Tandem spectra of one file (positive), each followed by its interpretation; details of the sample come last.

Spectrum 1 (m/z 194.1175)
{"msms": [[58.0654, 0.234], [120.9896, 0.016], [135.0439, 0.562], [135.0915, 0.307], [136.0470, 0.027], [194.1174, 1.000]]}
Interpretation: Likely formula C11H15NO2 ([M+H]+, ion C11H16NO2+). Eluted at 37 s.
Fragment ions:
194.1174 precursor
135.0439 C8H7O2+
58.0654 C3H8N+
Candidates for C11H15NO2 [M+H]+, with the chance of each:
1,3-Benzodioxolylbutanamine, CCC(N)Cc1ccc2c(c1)OCO2: 0.22
3-[[ethyl(methyl)amino]methyl]benzoic acid, CCN(C)Cc1cccc(C(=O)O)c1: 0.03
CNC(C)Cc1cccc(C(=O)O)c1 (in silico): 0.03
something else: 0.72

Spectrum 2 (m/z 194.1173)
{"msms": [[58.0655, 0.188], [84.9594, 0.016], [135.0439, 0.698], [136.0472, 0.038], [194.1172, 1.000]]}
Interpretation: Likely formula C11H15NO2 ([M+H]+, ion C11H16NO2+). Eluted at 67 s.
Fragment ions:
194.1172 precursor
135.0439 C8H7O2+
58.0655 C3H8N+
Candidates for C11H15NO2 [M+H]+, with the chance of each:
1,3-Benzodioxolylbutanamine, CCC(N)Cc1ccc2c(c1)OCO2: 0.21
3-[[ethyl(methyl)amino]methyl]benzoic acid, CCN(C)Cc1cccc(C(=O)O)c1: 0.04
something else: 0.75

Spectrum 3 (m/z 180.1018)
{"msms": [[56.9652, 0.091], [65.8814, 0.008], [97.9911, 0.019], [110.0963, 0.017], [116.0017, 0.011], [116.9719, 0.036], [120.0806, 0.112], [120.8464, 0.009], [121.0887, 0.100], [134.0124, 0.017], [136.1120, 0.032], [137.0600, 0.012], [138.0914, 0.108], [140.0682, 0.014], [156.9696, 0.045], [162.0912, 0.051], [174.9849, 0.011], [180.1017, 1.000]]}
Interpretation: Ion formula C10H14NO2+; adduct and structure open. Eluted at 201 s.
Fragment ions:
180.1017 precursor
162.0912 C10H12NO+
138.0914 C8H12NO+
137.0600 C8H9O2+
136.1120 C9H14N+
121.0887 C8H11N+•
120.0806 C8H10N+
110.0963 C7H12N+

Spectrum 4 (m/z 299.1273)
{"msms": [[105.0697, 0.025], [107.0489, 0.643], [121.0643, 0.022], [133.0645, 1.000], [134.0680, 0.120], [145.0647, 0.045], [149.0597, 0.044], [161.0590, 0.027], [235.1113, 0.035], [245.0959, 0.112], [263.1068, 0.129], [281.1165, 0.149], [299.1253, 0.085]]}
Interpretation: [M+H]+, C18H18O4, Oc1cccc(CC2C(=O)OCC2Cc2cccc(O)c2)c1, Enterolactone [level 2]. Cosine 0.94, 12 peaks. Eluted at 216 s.
Fragment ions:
299.1253 precursor
281.1165 C18H17O3+
263.1068 C18H15O2+
245.0959 C18H13O+
235.1113 C17H15O+
161.0590 C10H9O2+
149.0597 C9H9O2+
145.0647 C10H9O+
133.0645 C9H9O+
121.0643 C8H9O+
107.0489 C7H7O+ from *Cc1cccc(O)c1
105.0697 C8H9+

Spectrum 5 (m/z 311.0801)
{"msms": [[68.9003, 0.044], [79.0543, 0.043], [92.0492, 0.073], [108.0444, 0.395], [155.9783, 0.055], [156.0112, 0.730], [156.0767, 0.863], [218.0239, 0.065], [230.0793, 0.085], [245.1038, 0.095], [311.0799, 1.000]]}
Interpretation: [M+H]+ of Sulfadimethoxine (C12H14N4O4S); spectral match. S(=O)(=O)(Nc1cc(OC)nc(OC)n1)c1ccc(N)cc1 The spectrum does not separate it from Sulfadoxine (COc1ncnc(NS(=O)(=O)c2ccc(N)cc2)c1OC). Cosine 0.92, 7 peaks. Eluted at 228 s.
Fragment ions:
311.0799 precursor
245.1038 C12H13N4O2+
156.0767 C6H10N3O2+
156.0112 C6H6NO2S+
108.0444 C6H6NO+
92.0492 C6H6N+

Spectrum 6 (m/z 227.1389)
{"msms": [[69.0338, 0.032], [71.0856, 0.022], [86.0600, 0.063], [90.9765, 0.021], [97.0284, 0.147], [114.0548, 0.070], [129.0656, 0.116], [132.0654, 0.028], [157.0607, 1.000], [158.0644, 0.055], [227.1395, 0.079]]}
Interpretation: Likely formula C11H18N2O3 ([M+H]+, ion C11H19N2O3+). Eluted at 239 s.
Fragment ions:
227.1395 precursor
157.0607 C6H9N2O3+
129.0656 C5H9N2O2+
114.0548 C5H8NO2+
97.0284 C5H5O2+
86.0600 C4H8NO+
Candidates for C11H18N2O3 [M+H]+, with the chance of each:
pentobarbital, CCCC(C)C1(CC)C(=O)NC(=O)NC1=O: 0.30
5-ethyl-5-pentan-3-yl-1,3-diazinane-2,4,6-trione, CCC(CC)C1(CC)C(=O)NC(=O)NC1=O: 0.07
Amobarbital, CCC1(CCC(C)C)C(=O)N=C(O)NC1=O: 0.04
5-ethyl-5-(2-methylbutan-2-yl)-1,3-diazinane-2,4,6-trione, CCC(C)(C)C1(CC)C(=O)NC(=O)NC1=O: 0.03
something else: 0.56

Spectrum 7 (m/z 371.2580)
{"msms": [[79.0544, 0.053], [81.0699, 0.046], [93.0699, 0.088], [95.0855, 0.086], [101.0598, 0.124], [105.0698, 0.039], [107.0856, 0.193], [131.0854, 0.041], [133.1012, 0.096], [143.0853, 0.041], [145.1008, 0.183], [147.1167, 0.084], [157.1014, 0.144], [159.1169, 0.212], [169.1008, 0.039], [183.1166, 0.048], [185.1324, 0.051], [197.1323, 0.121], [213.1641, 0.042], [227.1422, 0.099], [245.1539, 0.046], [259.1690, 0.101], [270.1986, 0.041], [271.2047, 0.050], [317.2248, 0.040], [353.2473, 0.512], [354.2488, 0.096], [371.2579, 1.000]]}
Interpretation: Ion formula C24H35O3+; adduct and structure open. Class: Steroids and steroid derivatives. Eluted at 253 s.
Fragment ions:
371.2579 precursor
353.2473 C24H33O2+
271.2047 C19H27O+
259.1690 C17H23O2+
245.1539 C16H21O2+
227.1422 C16H19O+
213.1641 C16H21+
197.1323 C15H17+
185.1324 C14H17+
183.1166 C14H15+
169.1008 C13H13+
159.1169 C12H15+
157.1014 C12H13+
147.1167 C11H15+
145.1008 C11H13+
143.0853 C11H11+
133.1012 C10H13+
131.0854 C10H11+
107.0856 C8H11+
105.0698 C8H9+
101.0598 C5H9O2+
95.0855 C7H11+
93.0699 C7H9+
81.0699 C6H9+
79.0544 C6H7+

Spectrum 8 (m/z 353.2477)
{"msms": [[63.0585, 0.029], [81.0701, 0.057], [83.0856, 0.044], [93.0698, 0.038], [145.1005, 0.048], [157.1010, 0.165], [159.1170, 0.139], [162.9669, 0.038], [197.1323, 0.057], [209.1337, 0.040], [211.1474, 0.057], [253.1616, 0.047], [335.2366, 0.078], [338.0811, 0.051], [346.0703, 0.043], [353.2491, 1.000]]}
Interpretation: Ion formula C24H33O2+; adduct and structure open. Possibly formed in the source. Eluted at 254 s.
Fragment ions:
353.2491 precursor
335.2366 C24H31O+
211.1474 C16H19+
197.1323 C15H17+
159.1170 C12H15+
157.1010 C12H13+
145.1005 C11H13+
93.0698 C7H9+
83.0856 C6H11+
81.0701 C6H9+

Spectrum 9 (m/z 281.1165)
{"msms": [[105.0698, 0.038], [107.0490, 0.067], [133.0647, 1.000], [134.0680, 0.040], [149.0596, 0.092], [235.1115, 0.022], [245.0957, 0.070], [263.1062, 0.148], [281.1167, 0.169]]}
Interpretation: Ion formula C18H17O3+; adduct and structure open. Eluted at 255 s.
Fragment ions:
281.1167 precursor
263.1062 C18H15O2+
245.0957 C18H13O+
149.0596 C9H9O2+
133.0647 C9H9O+
107.0490 C7H7O+
Candidates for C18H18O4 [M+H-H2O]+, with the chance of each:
Enterolactone, O=C1OCC(Cc2cccc(O)c2)C1Cc1cccc(O)c1: 0.30
something else: 0.70

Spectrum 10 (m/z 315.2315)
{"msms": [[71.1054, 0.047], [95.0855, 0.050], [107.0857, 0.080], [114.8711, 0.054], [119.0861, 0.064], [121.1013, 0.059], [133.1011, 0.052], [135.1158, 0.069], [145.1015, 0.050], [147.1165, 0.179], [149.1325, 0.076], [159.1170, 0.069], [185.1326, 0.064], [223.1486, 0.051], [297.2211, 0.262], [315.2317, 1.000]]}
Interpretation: Ion formula C21H31O2+; adduct and structure open. Eluted at 260 s.
Fragment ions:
315.2317 precursor
297.2211 C21H29O+
185.1326 C14H17+
159.1170 C12H15+
149.1325 C11H17+
147.1165 C11H15+
145.1015 C11H13+
135.1158 C10H15+
133.1011 C10H13+
121.1013 C9H13+
119.0861 C9H11+
107.0857 C8H11+
95.0855 C7H11+
Candidates, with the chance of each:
Alfaxalone, CC(=O)C1CCC2C3CCC4CC(O)CCC4(C)C3C(=O)CC12C as [M+H-H2O]+: 0.44
5beta-dihydrodeoxycorticosterone, CC12CCC(=O)CC1CCC1C2CCC2(C)C(C(=O)CO)CCC12 as [M+H-H2O]+: 0.16
3alpha-Hydroxytibolone, C#CC1(O)CCC2C3C(C)CC4=C(CCC(O)C4)C3CCC21C as [M+H]+: 0.14
C#CC1CC2C3CCC4CC(O)CCC4(C)C3CCC2(C)C1=O as [M+H]+: 0.06
CC(=O)C1=CCC2C3CCC4CC5OC5CC4(C)C3CCC12C as [M+H]+: 0.04
something else: 0.16

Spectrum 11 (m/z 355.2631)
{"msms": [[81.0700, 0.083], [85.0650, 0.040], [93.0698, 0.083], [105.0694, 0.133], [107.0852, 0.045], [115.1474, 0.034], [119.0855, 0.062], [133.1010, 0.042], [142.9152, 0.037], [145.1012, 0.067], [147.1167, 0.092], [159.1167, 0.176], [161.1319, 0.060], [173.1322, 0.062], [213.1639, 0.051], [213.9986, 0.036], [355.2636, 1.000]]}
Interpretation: Ion formula C24H35O2+; adduct and structure open. Eluted at 265 s.
Fragment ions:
355.2636 precursor
213.1639 C16H21+
173.1322 C13H17+
161.1319 C12H17+
159.1167 C12H15+
147.1167 C11H15+
145.1012 C11H13+
133.1010 C10H13+
119.0855 C9H11+
115.1474 C8H19+
107.0852 C8H11+
105.0694 C8H9+
93.0698 C7H9+
85.0650 C5H9O+
81.0700 C6H9+

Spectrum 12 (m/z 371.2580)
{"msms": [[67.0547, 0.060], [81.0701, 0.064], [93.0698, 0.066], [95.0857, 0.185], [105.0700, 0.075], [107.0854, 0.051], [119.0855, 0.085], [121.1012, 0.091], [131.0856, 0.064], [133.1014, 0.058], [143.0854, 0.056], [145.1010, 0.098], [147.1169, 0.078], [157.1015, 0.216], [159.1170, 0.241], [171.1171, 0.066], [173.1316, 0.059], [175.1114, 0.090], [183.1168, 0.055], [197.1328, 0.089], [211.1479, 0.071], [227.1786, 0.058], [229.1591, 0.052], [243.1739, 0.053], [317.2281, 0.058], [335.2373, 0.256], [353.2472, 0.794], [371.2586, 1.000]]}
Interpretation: Level 3: related to the [M+H-2H2O]+ ion of Muricholic acid, CC(CCC(=O)O)C1CCC2C3C(O)C(O)C4CC(O)CCC4(C)C3CCC12C, with -H2 (-2.0157 Da). That gives C24H35O3+. Treat the relationship as a lead only. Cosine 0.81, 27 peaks. Eluted at 265 s.
Fragment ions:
371.2586 precursor
353.2472 C24H33O2+
335.2373 C24H31O+
227.1786 C17H23+
211.1479 C16H19+
197.1328 C15H17+
183.1168 C14H15+
175.1114 C12H15O+
173.1316 C13H17+
171.1171 C13H15+
159.1170 C12H15+
157.1015 C12H13+
147.1169 C11H15+
145.1010 C11H13+
143.0854 C11H11+
133.1014 C10H13+
131.0856 C10H11+
121.1012 C9H13+
119.0855 C9H11+
107.0854 C8H11+
105.0700 C8H9+
95.0857 C7H11+
93.0698 C7H9+
81.0701 C6H9+
67.0547 C5H7+

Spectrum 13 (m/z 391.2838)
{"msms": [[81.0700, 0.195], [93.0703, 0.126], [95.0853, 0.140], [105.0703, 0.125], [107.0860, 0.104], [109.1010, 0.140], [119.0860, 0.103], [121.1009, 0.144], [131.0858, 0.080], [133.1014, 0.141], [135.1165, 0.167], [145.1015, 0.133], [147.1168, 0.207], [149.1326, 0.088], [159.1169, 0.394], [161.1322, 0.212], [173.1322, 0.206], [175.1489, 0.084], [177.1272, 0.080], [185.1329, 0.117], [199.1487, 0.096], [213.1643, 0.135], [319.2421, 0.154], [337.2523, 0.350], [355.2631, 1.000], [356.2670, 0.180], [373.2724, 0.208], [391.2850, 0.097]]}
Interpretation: Likely formula C24H38O4 ([M+H]+, ion C24H39O4+). Eluted at 271 s.
Fragment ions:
391.2850 precursor
373.2724 C24H37O3+
355.2631 C24H35O2+
337.2523 C24H33O+
319.2421 C24H31+
213.1643 C16H21+
199.1487 C15H19+
185.1329 C14H17+
177.1272 C12H17O+
175.1489 C13H19+
173.1322 C13H17+
161.1322 C12H17+
159.1169 C12H15+
149.1326 C11H17+
147.1168 C11H15+
145.1015 C11H13+
135.1165 C10H15+
133.1014 C10H13+
131.0858 C10H11+
121.1009 C9H13+
119.0860 C9H11+
109.1010 C8H13+
107.0860 C8H11+
105.0703 C8H9+
95.0853 C7H11+
93.0703 C7H9+
81.0700 C6H9+
Candidates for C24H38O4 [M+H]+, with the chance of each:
CC(CCC(=O)O)C1CCC2C3CC(=O)C4CC(O)CCC4(C)C3CCC12C: 0.09
3beta,7beta-Dihydroxychol-5-en-24-oic Acid, CC(CCC(=O)O)C1CCC2C3C(O)C=C4CC(O)CCC4(C)C3CCC12C: 0.05
something else: 0.86

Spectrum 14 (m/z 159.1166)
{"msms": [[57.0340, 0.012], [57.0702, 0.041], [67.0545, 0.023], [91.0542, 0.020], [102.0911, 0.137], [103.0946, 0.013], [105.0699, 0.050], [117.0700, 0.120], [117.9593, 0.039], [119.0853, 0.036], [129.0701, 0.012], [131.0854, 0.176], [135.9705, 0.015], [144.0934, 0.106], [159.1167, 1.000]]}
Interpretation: Ion formula C12H15+; adduct and structure open. Possibly formed in the source. Eluted at 282 s.
Fragment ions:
159.1167 precursor
144.0934 C11H12+•
131.0854 C10H11+
129.0701 C10H9+
119.0853 C9H11+
117.0700 C9H9+
105.0699 C8H9+
91.0542 C7H7+
67.0545 C5H7+
57.0702 C4H9+

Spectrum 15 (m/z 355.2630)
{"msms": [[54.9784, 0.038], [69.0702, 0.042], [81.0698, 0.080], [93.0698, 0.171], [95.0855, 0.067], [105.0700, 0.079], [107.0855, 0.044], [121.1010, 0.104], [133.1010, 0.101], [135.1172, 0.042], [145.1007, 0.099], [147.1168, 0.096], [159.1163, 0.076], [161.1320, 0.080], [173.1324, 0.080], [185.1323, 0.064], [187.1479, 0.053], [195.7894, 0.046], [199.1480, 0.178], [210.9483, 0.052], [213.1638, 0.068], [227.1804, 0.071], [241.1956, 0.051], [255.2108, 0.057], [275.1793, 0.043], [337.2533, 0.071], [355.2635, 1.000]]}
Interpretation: Ion formula C24H35O2+; adduct and structure open. Eluted at 287 s.
Fragment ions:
355.2635 precursor
337.2533 C24H33O+
275.1793 C21H23+
255.2108 C19H27+
241.1956 C18H25+
213.1638 C16H21+
199.1480 C15H19+
187.1479 C14H19+
185.1323 C14H17+
173.1324 C13H17+
161.1320 C12H17+
159.1163 C12H15+
147.1168 C11H15+
145.1007 C11H13+
135.1172 C10H15+
133.1010 C10H13+
121.1010 C9H13+
107.0855 C8H11+
105.0700 C8H9+
95.0855 C7H11+
93.0698 C7H9+
81.0698 C6H9+
69.0702 C5H9+
Candidates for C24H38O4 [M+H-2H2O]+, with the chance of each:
Apocholic acid, CC(CCC(=O)O)C1CCC2=C3CCC4CC(O)CCC4(C)C3CC(O)C21C: 0.07
3a,7k-chenodeoxy-cholic-acid, CC(CCC(=O)O)C1CCC2C3C(=O)CC4CC(O)CCC4(C)C3CCC12C: 0.04
something else: 0.89

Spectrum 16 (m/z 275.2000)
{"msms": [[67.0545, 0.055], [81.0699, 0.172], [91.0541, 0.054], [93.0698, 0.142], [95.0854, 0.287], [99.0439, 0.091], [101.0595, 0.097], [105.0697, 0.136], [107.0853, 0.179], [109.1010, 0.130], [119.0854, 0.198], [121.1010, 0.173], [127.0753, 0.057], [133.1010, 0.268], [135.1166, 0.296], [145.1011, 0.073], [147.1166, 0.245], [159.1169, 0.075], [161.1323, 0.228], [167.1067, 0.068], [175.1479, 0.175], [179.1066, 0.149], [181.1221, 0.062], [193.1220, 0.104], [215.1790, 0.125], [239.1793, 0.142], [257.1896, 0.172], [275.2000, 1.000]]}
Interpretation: Ion formula C18H27O2+; adduct and structure open. Eluted at 307 s.
Fragment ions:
275.2000 precursor
257.1896 C18H25O+
239.1793 C18H23+
215.1790 C16H23+
193.1220 C12H17O2+
181.1221 C11H17O2+
179.1066 C11H15O2+
175.1479 C13H19+
167.1067 C10H15O2+
161.1323 C12H17+
159.1169 C12H15+
147.1166 C11H15+
145.1011 C11H13+
135.1166 C10H15+
133.1010 C10H13+
127.0753 C7H11O2+
121.1010 C9H13+
119.0854 C9H11+
109.1010 C8H13+
107.0853 C8H11+
105.0697 C8H9+
101.0595 C5H9O2+
99.0439 C5H7O2+
95.0854 C7H11+
93.0698 C7H9+
91.0541 C7H7+
81.0699 C6H9+
67.0545 C5H7+

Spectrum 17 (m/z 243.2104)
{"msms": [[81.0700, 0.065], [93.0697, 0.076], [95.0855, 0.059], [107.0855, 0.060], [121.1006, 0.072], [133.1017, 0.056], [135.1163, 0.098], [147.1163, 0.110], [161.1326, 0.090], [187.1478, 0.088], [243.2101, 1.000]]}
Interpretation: Ion formula C18H27+; adduct and structure open. Eluted at 320 s.
Fragment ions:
243.2101 precursor
187.1478 C14H19+
161.1326 C12H17+
147.1163 C11H15+
135.1163 C10H15+
133.1017 C10H13+
121.1006 C9H13+
107.0855 C8H11+
95.0855 C7H11+
93.0697 C7H9+
81.0700 C6H9+

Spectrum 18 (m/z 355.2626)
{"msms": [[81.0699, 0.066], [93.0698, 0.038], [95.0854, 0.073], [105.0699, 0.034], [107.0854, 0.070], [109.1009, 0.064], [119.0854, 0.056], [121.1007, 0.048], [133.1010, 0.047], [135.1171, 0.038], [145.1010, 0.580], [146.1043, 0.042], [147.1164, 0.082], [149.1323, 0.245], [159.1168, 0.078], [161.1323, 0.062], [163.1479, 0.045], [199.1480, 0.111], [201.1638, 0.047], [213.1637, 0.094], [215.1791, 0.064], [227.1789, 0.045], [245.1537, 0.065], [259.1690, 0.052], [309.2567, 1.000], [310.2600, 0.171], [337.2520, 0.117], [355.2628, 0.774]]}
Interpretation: Ion formula C24H35O2+; adduct and structure open. Eluted at 326 s.
Fragment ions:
355.2628 precursor
337.2520 C24H33O+
309.2567 C23H33+
259.1690 C17H23O2+
245.1537 C16H21O2+
227.1789 C17H23+
215.1791 C16H23+
213.1637 C16H21+
201.1638 C15H21+
199.1480 C15H19+
163.1479 C12H19+
161.1323 C12H17+
159.1168 C12H15+
149.1323 C11H17+
147.1164 C11H15+
145.1010 C11H13+
133.1010 C10H13+
121.1007 C9H13+
119.0854 C9H11+
109.1009 C8H13+
107.0854 C8H11+
95.0854 C7H11+
81.0699 C6H9+

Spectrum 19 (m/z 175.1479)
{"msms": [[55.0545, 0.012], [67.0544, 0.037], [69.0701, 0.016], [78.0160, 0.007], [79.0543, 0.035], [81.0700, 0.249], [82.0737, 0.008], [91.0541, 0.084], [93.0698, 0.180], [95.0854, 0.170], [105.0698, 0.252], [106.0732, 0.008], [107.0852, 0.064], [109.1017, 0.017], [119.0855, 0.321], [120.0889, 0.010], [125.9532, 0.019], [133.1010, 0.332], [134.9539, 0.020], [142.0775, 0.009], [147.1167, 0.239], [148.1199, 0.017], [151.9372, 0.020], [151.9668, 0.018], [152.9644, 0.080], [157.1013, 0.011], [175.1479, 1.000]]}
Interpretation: Ion formula C13H19+; adduct and structure open. Eluted at 345 s.
Fragment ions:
175.1479 precursor
147.1167 C11H15+
133.1010 C10H13+
119.0855 C9H11+
109.1017 C8H13+
107.0852 C8H11+
105.0698 C8H9+
95.0854 C7H11+
93.0698 C7H9+
91.0541 C7H7+
81.0700 C6H9+
79.0543 C6H7+
69.0701 C5H9+
67.0544 C5H7+

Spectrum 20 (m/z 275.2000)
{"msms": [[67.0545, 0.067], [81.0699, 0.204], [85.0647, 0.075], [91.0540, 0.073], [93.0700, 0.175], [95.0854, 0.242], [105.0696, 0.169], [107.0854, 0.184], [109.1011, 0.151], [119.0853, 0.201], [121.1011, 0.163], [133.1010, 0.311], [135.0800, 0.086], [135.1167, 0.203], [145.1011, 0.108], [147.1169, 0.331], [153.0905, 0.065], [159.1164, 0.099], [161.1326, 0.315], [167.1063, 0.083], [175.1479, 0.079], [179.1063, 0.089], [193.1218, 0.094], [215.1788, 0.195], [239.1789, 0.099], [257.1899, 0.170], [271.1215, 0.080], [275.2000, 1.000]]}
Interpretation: Ion formula C18H27O2+; adduct and structure open. Class: Fatty Acyls. Eluted at 345 s.
Fragment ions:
275.2000 precursor
257.1899 C18H25O+
239.1789 C18H23+
215.1788 C16H23+
193.1218 C12H17O2+
179.1063 C11H15O2+
175.1479 C13H19+
167.1063 C10H15O2+
161.1326 C12H17+
159.1164 C12H15+
153.0905 C9H13O2+
147.1169 C11H15+
145.1011 C11H13+
135.1167 C10H15+
135.0800 C9H11O+
133.1010 C10H13+
121.1011 C9H13+
119.0853 C9H11+
109.1011 C8H13+
107.0854 C8H11+
105.0696 C8H9+
95.0854 C7H11+
93.0700 C7H9+
91.0540 C7H7+
85.0647 C5H9O+
81.0699 C6H9+
67.0545 C5H7+

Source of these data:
Sample origin: Rattus norvegicus
Instrument: Q Exactive
Study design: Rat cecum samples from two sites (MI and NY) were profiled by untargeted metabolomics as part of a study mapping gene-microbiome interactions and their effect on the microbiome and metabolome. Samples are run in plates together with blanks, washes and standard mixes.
Extract: 50% MeOH
Method: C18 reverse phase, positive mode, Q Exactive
Material: cecum
Setting: site NY
Dataset: CMI - SEED - Cecum Metabolomics
